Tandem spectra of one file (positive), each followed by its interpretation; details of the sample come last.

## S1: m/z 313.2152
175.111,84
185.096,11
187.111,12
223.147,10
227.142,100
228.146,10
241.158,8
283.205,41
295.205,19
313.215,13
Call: Composition C21H29O2+; not identified further. It comes off at 387 s.
Assigned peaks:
- 313.215 C21H29O2+ (precursor)
- 295.205 C21H27O+ (loss of H2O)
- 283.205 C20H27O+ (loss of CH2O)
- 241.158 C17H21O+ (loss of C4H8O)
- 227.142 C16H19O+ (loss of C5H10O)
- 223.147 C17H19+ (loss of C4H10O2)
- 187.111 C13H15O+
- 185.096 C13H13O+
- 175.111 C12H15O+

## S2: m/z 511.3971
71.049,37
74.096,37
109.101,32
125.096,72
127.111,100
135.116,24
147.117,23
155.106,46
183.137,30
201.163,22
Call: Ion C30H55O6+, likely [M+H]+ of C30H54O6; structure open. It comes off at 387 s.
Assigned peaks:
- 201.163 C15H21+
- 183.137 C11H19O2+
- 155.106 C9H15O2+
- 147.117 C11H15+
- 135.116 C10H15+
- 127.111 C8H15O+
- 125.096 C8H13O+
- 109.101 C8H13+
- 71.049 C4H7O+

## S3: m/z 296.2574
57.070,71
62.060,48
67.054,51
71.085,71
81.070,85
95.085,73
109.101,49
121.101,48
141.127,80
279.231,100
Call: [M+H]+ of NAE 16:2, C18H33NO2 (rule-based lipid annotation). It comes off at 388 s.
Assigned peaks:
- 279.231 C18H31O2+ (loss of NH3)
- 141.127 C9H17O+
- 109.101 C8H13+
- 95.085 C7H11+
- 81.070 C6H9+
- 71.085 C5H11+
- 67.054 C5H7+
- 62.060 C2H8NO+
- 57.070 C4H9+

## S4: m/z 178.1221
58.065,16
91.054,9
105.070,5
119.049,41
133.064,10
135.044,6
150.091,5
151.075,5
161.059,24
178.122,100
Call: Composition C11H16NO+; not identified further. It comes off at 389 s.
Assigned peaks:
- 178.122 C11H16NO+ (precursor)
- 150.091 C9H12NO+ (loss of C2H4)
- 133.064 C9H9O+ (loss of C2H7N)
- 119.049 C8H7O+ (loss of C3H9N)
- 105.070 C8H9+ (loss of C3H7NO)
- 91.054 C7H7+ (loss of C4H9NO)
- 58.065 C3H8N+
Chance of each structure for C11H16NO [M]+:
- (2-formylphenyl)methyl-trimethylazanium, C[N+](C)(C)Cc1ccccc1C=O (25%)
- trimethyl(phenacyl)azanium, C[N+](C)(C)CC(=O)c1ccccc1 (4%)
- (3-formylphenyl)methyl-trimethylazanium, C[N+](C)(C)Cc1cccc(C=O)c1 (3%)
- none of these (68%)

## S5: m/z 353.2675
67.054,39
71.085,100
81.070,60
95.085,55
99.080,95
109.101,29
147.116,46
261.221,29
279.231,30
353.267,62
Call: Composition C21H37O4+; not identified further. It comes off at 390 s.
Assigned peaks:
- 353.267 C21H37O4+ (precursor)
- 279.231 C18H31O2+ (loss of C3H6O2)
- 261.221 C18H29O+ (loss of C3H8O3)
- 147.116 C11H15+
- 109.101 C8H13+
- 99.080 C6H11O+
- 95.085 C7H11+
- 81.070 C6H9+
- 71.085 C5H11+
- 67.054 C5H7+

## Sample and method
Organism: Alternaria
Acquired on: Q Exactive
Preparation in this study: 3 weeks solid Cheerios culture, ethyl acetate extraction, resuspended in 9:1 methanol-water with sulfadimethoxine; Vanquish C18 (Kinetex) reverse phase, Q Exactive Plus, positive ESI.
Material: fungal culture extract
Time: 3 weeks
Extract: ethyl acetate
Method: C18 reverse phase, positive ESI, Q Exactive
Data set: Chemical and Genetic Fungal Diversity
